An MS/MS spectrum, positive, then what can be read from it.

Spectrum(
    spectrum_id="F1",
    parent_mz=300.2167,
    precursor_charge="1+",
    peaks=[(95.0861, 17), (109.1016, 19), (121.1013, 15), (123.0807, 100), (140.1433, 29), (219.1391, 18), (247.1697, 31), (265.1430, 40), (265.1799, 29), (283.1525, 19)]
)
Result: The ion is C16H30NO4+. Observed at 7.7 min.
Assigned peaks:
  95.0861 C7H11+
  109.1016 C8H13+
  121.1013 C9H13+
  123.0807 C8H11O+
  219.1391 C14H19O2+ loss of C2H11NO2
  247.1697 C16H23O2+ loss of 2 H2O + NH3
  265.1799 C16H25O3+ loss of H2O + NH3

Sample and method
Source given for the study: environmental samples
Mass spectrometer: Q Exactive
Sample: setting: reef; material: seawater dissolved organic matter; method: C18 reverse phase, Q Exactive; extract: solid phase extraction (PPL), methanol elution; depth (m): 10
Data set: DOM samples from Aruba 2019
Accession: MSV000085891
